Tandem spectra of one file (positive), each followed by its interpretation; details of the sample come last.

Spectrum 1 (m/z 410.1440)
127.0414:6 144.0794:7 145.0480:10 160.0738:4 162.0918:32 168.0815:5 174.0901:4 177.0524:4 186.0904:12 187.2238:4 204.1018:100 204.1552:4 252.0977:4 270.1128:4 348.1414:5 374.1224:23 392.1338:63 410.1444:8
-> C19H24NO9+; most likely C19H23NO9 as [M+H]+. No structure assigned. RT 91 s.
Peak formulas, by exact mass: 144.0794 C10H10N+ | 145.0480 C6H9O4+ | 160.0738 C10H10NO+ | 162.0918 C10H12NO+ | 186.0904 C12H12NO+ | 204.1018 C12H14NO2+ | 270.1128 C16H16NO3+ | 348.1414 C18H22NO6+ | 374.1224 C19H20NO7+ | 392.1338 C19H22NO8+ | 410.1444 precursor
Ranked candidates for C19H23NO9 [M+H]+: O=C(O)CC(=O)OCC1OC(n2cc(CCO)c3ccccc32)C(O)C(O)C1O (in silico): 0.15 | none of these: 0.85

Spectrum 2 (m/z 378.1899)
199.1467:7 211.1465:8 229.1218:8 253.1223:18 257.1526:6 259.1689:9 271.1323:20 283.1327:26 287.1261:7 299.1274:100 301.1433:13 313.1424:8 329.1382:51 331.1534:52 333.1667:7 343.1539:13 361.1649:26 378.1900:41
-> C20H28NO6+; most likely C20H24O6 as [M+NH4]+. No structure assigned. RT 110 s.
Peak formulas, by exact mass: 199.1467 C15H19+ | 211.1465 C16H19+ | 229.1218 C15H17O2+ | 253.1223 C17H17O2+ | 257.1526 C17H21O2+ | 259.1689 C17H23O2+ | 271.1323 C17H19O3+ | 283.1327 C18H19O3+ | 287.1261 C17H19O4+ | 299.1274 C18H19O4+ | 301.1433 C18H21O4+ | 313.1424 C19H21O4+ | 329.1382 C19H21O5+ | 331.1534 C19H23O5+ | 333.1667 C19H25O5+ | 343.1539 C20H23O5+ | 361.1649 C20H25O6+ | 378.1900 precursor

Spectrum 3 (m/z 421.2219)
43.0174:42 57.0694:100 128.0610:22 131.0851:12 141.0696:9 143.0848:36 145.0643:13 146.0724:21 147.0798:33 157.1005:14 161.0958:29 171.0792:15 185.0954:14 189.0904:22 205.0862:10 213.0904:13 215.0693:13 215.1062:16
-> C23H33O7+; most likely C23H32O7 as [M+H]+. No structure assigned. RT 205 s.
Peak formulas, by exact mass: 43.0174 C2H3O+ | 57.0694 C4H9+ | 128.0610 C10H8+• | 131.0851 C10H11+ | 141.0696 C11H9+ | 143.0848 C11H11+ | 145.0643 C10H9O+ | 146.0724 C10H10O+• | 147.0798 C10H11O+ | 157.1005 C12H13+ | 161.0958 C11H13O+ | 171.0792 C12H11O+ | 185.0954 C13H13O+ | 189.0904 C12H13O2+ | 205.0862 C12H13O3+ | 213.0904 C14H13O2+ | 215.0693 C13H11O3+ | 215.1062 C14H15O2+

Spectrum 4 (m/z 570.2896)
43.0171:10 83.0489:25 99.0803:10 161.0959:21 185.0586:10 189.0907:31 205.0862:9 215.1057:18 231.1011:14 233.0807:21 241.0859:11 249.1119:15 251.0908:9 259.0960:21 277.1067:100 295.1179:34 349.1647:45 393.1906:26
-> C28H44NO11+; most likely C28H40O11 as [M+NH4]+. No structure assigned. RT 165 s.
Peak formulas, by exact mass: 43.0171 C2H3O+ | 83.0489 C5H7O+ | 99.0803 C6H11O+ | 161.0959 C11H13O+ | 185.0586 C12H9O2+ | 189.0907 C12H13O2+ | 205.0862 C12H13O3+ | 215.1057 C14H15O2+ | 231.1011 C14H15O3+ | 233.0807 C13H13O4+ | 241.0859 C15H13O3+ | 249.1119 C14H17O4+ | 251.0908 C13H15O5+ | 259.0960 C15H15O4+ | 277.1067 C15H17O5+ | 295.1179 C15H19O6+ | 349.1647 C19H25O6+ | 393.1906 C21H29O7+
Ranked candidates for C28H40O11 [M+NH4]+: CC=C(C)C(=O)OC1C(C)=C2C(C1OC(=O)CCCCC)C(C)(OC(C)=O)CC(O)C1(O)C2OC(=O)C1(C)O: 0.18 | none of these: 0.82

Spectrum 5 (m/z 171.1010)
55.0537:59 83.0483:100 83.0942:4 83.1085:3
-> Composition C9H15O3+; not identified further. May be an in-source fragment. RT 203 s.
Peak formulas, by exact mass: 55.0537 C4H7+ | 83.0483 C5H7O+

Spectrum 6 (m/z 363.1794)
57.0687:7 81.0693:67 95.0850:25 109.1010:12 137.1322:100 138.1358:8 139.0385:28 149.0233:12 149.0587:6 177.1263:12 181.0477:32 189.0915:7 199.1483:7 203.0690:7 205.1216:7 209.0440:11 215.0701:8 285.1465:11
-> C20H27O6+; most likely C20H26O6 as [M+H]+. No structure assigned. RT 134 s.
Peak formulas, by exact mass: 57.0687 C4H9+ | 81.0693 C6H9+ | 95.0850 C7H11+ | 109.1010 C8H13+ | 137.1322 C10H17+ | 139.0385 C7H7O3+ | 149.0233 C8H5O3+ | 149.0587 C9H9O2+ | 177.1263 C12H17O+ | 181.0477 C9H9O4+ | 189.0915 C12H13O2+ | 199.1483 C15H19+ | 203.0690 C12H11O3+ | 205.1216 C13H17O2+ | 209.0440 C10H9O5+ | 215.0701 C13H11O3+ | 285.1465 C18H21O3+

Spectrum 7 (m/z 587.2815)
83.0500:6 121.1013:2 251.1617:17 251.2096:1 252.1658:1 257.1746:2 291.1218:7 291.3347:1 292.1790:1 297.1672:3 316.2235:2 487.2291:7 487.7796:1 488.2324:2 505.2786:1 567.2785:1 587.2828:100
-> C30H44NaO10+; most likely C30H44O10 as [M+Na]+. No structure assigned. Likely class: Benzodioxoles. RT 283 s.
Peak formulas, by exact mass: 83.0500 C5H7O+ | 121.1013 C9H13+ | 257.1746 C14H25O4+ | 291.1218 C16H19O5+ | 587.2828 precursor

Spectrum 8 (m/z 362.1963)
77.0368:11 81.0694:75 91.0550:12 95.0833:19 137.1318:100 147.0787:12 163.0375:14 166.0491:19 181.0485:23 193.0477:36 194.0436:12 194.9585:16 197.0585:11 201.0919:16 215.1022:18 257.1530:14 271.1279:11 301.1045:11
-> Composition C20H28NO5+; not identified further. RT 121 s.
Peak formulas, by exact mass: 81.0694 C6H9+ | 91.0550 C7H7+ | 137.1318 C10H17+ | 147.0787 C10H11O+ | 163.0375 C9H7O3+ | 166.0491 C8H8NO3+ | 181.0485 C9H9O4+ | 193.0477 C10H9O4+ | 194.0436 C9H8NO4+ | 197.0585 C13H9O2+ | 257.1530 C17H21O2+

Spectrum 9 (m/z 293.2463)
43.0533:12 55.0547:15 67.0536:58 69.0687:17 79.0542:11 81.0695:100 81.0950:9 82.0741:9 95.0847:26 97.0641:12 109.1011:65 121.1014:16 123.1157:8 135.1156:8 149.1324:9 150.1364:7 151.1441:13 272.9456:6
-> Composition C19H33O2+; not identified further. Likely class: Fatty Acyls. RT 332 s.
Peak formulas, by exact mass: 43.0533 C3H7+ | 55.0547 C4H7+ | 67.0536 C5H7+ | 69.0687 C5H9+ | 79.0542 C6H7+ | 81.0695 C6H9+ | 95.0847 C7H11+ | 97.0641 C6H9O+ | 109.1011 C8H13+ | 121.1014 C9H13+ | 123.1157 C9H15+ | 135.1156 C10H15+ | 149.1324 C11H17+

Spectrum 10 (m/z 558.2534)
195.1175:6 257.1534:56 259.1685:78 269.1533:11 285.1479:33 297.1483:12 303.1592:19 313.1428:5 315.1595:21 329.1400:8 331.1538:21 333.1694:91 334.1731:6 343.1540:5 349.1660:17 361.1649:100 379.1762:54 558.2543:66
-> Composition C26H40NO12+; not identified further. RT 87 s.
Peak formulas, by exact mass: 257.1534 C17H21O2+ | 259.1685 C17H23O2+ | 269.1533 C18H21O2+ | 285.1479 C18H21O3+ | 297.1483 C19H21O3+ | 303.1592 C18H23O4+ | 315.1595 C19H23O4+ | 331.1538 C19H23O5+ | 333.1694 C19H25O5+ | 361.1649 C20H25O6+ | 379.1762 C23H25NO4+• | 558.2543 precursor

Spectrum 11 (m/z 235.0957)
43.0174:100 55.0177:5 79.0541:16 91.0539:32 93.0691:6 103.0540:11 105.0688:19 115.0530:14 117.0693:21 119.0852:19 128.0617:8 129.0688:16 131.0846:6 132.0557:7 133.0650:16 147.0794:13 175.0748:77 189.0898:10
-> Level 3: related to the [M+H]+ ion of 7,8-dihydroxy-3,5,7-trimethyl-8H-isochromen-6-one, CC1=CC2=C(C)C(=O)C(C)(O)C(O)C2=CO1, with +C (+12.0000 Da). Likely C13H14O4, observed as [M+H]+. The scaffold is a hypothesis. RT 120 s.
Peak formulas, by exact mass: 43.0174 C2H3O+ | 55.0177 C3H3O+ | 79.0541 C6H7+ | 91.0539 C7H7+ | 93.0691 C7H9+ | 103.0540 C8H7+ | 105.0688 C8H9+ | 115.0530 C9H7+ | 117.0693 C9H9+ | 119.0852 C9H11+ | 129.0688 C10H9+ | 131.0846 C10H11+ | 133.0650 C9H9O+ | 147.0794 C10H11O+ | 175.0748 C11H11O2+ | 189.0898 C12H13O2+

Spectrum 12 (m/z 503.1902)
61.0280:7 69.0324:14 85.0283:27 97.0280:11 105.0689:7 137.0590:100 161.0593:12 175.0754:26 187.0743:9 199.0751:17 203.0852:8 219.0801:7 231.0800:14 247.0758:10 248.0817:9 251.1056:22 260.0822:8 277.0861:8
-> Composition C26H31O10+; not identified further. Likely class: 2-arylbenzofuran flavonoids. RT 88 s.
Peak formulas, by exact mass: 61.0280 C2H5O2+ | 69.0324 C4H5O+ | 85.0283 C4H5O2+ | 97.0280 C5H5O2+ | 105.0689 C8H9+ | 137.0590 C8H9O2+ | 161.0593 C10H9O2+ | 175.0754 C11H11O2+ | 187.0743 C12H11O2+ | 199.0751 C13H11O2+ | 203.0852 C16H11+ | 219.0801 C16H11O+ | 231.0800 C17H11O+ | 247.0758 C17H11O2+ | 251.1056 C17H15O2+ | 277.0861 C18H13O3+

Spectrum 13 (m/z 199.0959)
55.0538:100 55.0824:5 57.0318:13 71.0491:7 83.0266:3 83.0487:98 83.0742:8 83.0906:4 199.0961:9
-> Composition C10H15O4+; not identified further. May be an in-source fragment. RT 202 s.
Peak formulas, by exact mass: 55.0538 C4H7+ | 71.0491 C4H7O+ | 83.0487 C5H7O+ | 199.0961 precursor

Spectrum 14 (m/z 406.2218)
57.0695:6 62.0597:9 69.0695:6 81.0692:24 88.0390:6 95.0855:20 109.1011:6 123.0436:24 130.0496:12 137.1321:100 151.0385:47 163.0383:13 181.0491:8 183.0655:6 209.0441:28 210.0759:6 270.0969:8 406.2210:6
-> C22H32NO6+; most likely C22H31NO6 as [M+H]+. No structure assigned. Likely class: Prenol lipids. RT 112 s.
Peak formulas, by exact mass: 57.0695 C4H9+ | 62.0597 C2H8NO+ | 69.0695 C5H9+ | 81.0692 C6H9+ | 88.0390 C3H6NO2+ | 95.0855 C7H11+ | 109.1011 C8H13+ | 123.0436 C7H7O2+ | 130.0496 C5H8NO3+ | 137.1321 C10H17+ | 151.0385 C8H7O3+ | 163.0383 C9H7O3+ | 181.0491 C9H9O4+ | 183.0655 C9H11O4+ | 209.0441 C10H9O5+ | 210.0759 C10H12NO4+ | 270.0969 C12H16NO6+ | 406.2210 precursor

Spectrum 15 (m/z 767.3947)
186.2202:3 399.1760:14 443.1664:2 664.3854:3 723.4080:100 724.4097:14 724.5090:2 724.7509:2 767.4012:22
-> No confident match or formula. RT 335 s.

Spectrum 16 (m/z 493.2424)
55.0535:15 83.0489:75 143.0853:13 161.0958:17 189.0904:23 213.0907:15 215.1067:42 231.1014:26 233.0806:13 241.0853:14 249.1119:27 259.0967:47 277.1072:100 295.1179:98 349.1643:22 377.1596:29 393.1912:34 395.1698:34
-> C26H37O9+; most likely C26H36O9 as [M+H]+. No structure assigned. RT 166 s.
Peak formulas, by exact mass: 55.0535 C4H7+ | 83.0489 C5H7O+ | 143.0853 C11H11+ | 161.0958 C11H13O+ | 189.0904 C12H13O2+ | 213.0907 C14H13O2+ | 215.1067 C14H15O2+ | 231.1014 C14H15O3+ | 233.0806 C13H13O4+ | 241.0853 C15H13O3+ | 249.1119 C14H17O4+ | 259.0967 C15H15O4+ | 277.1072 C15H17O5+ | 295.1179 C15H19O6+ | 349.1643 C19H25O6+ | 377.1596 C20H25O7+ | 393.1912 C21H29O7+ | 395.1698 C20H27O8+

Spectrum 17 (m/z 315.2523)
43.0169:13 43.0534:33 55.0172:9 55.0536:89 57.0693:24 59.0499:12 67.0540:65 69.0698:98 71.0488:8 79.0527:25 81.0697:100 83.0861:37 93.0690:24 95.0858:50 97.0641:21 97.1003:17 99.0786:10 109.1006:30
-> C18H35O4+; most likely C18H34O4 as [M+H]+. No structure assigned. RT 292 s.
Peak formulas, by exact mass: 43.0169 C2H3O+ | 43.0534 C3H7+ | 55.0172 C3H3O+ | 55.0536 C4H7+ | 57.0693 C4H9+ | 59.0499 C3H7O+ | 67.0540 C5H7+ | 69.0698 C5H9+ | 71.0488 C4H7O+ | 79.0527 C6H7+ | 81.0697 C6H9+ | 83.0861 C6H11+ | 93.0690 C7H9+ | 95.0858 C7H11+ | 97.0641 C6H9O+ | 97.1003 C7H13+ | 109.1006 C8H13+

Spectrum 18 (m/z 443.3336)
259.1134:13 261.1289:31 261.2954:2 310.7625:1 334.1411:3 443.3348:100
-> Composition C23H48NaO6+; not identified further. RT 409 s.
Peak formulas, by exact mass: 259.1134 C10H20NaO6+ | 261.1289 C10H22NaO6+ | 443.3348 precursor
Ranked candidates for C23H48O6 [M+Na]+: 2-[2-[2-[2-(2-tridecoxyethoxy)ethoxy]ethoxy]ethoxy]ethanol, CCCCCCCCCCCCCOCCOCCOCCOCCOCCO: 0.15 | CCCCCCCCC(CCCC)OCCOCCOCCOCCOCCO: 0.08 | CCCCCCCC(CCCCC)OCCOCCOCCOCCOCCO: 0.06 | CC(C)CCCCCCCCCCOCCOCCOCCOCCOCCO: 0.05 | CCCCCCCCCC(CCC)OCCOCCOCCOCCOCCO: 0.04 | none of these: 0.62

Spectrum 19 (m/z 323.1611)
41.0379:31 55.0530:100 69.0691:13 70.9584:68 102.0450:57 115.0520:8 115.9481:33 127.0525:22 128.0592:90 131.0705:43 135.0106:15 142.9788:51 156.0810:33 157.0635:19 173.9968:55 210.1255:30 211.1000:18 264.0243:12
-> Composition C19H24NaO3+; not identified further. Another ion of the same compound would help confirm this. RT 161 s.
Peak formulas, by exact mass: 41.0379 C3H5+ | 55.0530 C4H7+ | 69.0691 C5H9+ | 102.0450 C8H6+• | 127.0525 C10H7+ | 131.0705 C6H11O3+ | 157.0635 C11H9O+ | 210.1255 C12H18O3+•

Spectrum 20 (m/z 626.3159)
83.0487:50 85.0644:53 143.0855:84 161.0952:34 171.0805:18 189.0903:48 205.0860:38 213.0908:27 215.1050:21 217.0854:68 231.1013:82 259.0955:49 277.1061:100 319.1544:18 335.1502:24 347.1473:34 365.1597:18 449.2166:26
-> Composition C31H48NO12+; not identified further. Likely class: Carboxylic acids and derivatives. RT 194 s.
Peak formulas, by exact mass: 83.0487 C5H7O+ | 85.0644 C5H9O+ | 143.0855 C11H11+ | 161.0952 C11H13O+ | 171.0805 C12H11O+ | 189.0903 C12H13O2+ | 205.0860 C12H13O3+ | 213.0908 C14H13O2+ | 215.1050 C14H15O2+ | 217.0854 C13H13O3+ | 231.1013 C14H15O3+ | 259.0955 C15H15O4+ | 277.1061 C15H17O5+ | 319.1544 C18H23O5+ | 335.1502 C21H21NO3+• | 347.1473 C19H23O6+ | 365.1597 C19H25O7+ | 449.2166 C24H33O8+

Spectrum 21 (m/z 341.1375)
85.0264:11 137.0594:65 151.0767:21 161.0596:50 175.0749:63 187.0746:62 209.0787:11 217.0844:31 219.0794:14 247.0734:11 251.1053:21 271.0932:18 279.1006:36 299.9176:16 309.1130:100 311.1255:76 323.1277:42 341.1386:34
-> Composition C20H21O5+; not identified further. May be an in-source fragment. RT 82 s.
Peak formulas, by exact mass: 137.0594 C8H9O2+ | 161.0596 C10H9O2+ | 175.0749 C11H11O2+ | 187.0746 C12H11O2+ | 209.0787 C11H13O4+ | 217.0844 C13H13O3+ | 219.0794 C16H11O+ | 247.0734 C17H11O2+ | 251.1053 C17H15O2+ | 271.0932 C16H15O4+ | 279.1006 C18H15O3+ | 309.1130 C19H17O4+ | 311.1255 C19H19O4+ | 323.1277 C20H19O4+ | 341.1386 precursor

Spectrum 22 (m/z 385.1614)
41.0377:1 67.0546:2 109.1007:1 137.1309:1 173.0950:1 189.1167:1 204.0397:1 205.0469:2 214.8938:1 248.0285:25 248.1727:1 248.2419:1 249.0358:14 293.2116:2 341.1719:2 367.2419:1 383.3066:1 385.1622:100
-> C20H26NaO6+; most likely C20H26O6 as [M+Na]+. No structure assigned. RT 133 s.
Peak formulas, by exact mass: 41.0377 C3H5+ | 67.0546 C5H7+ | 109.1007 C8H13+ | 137.1309 C10H17+ | 205.0469 C9H10NaO4+ | 248.0285 C10H9NaO6+• | 249.0358 C10H10NaO6+ | 341.1719 C19H26NaO4+ | 385.1622 precursor

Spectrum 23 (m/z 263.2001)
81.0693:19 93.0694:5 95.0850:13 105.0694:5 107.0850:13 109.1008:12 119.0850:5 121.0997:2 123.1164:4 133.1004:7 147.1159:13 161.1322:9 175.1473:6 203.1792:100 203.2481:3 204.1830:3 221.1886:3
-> Composition C17H27O2+; not identified further. Likely class: Prenol lipids. RT 274 s.
Peak formulas, by exact mass: 81.0693 C6H9+ | 93.0694 C7H9+ | 95.0850 C7H11+ | 105.0694 C8H9+ | 107.0850 C8H11+ | 109.1008 C8H13+ | 119.0850 C9H11+ | 133.1004 C10H13+ | 147.1159 C11H15+ | 161.1322 C12H17+ | 175.1473 C13H19+ | 203.1792 C15H23+

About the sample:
Organism or sample type: Thapsia garganica
Preparation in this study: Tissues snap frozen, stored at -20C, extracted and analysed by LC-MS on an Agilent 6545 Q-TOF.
Title: Thapsia Chemical Defense
Keywords: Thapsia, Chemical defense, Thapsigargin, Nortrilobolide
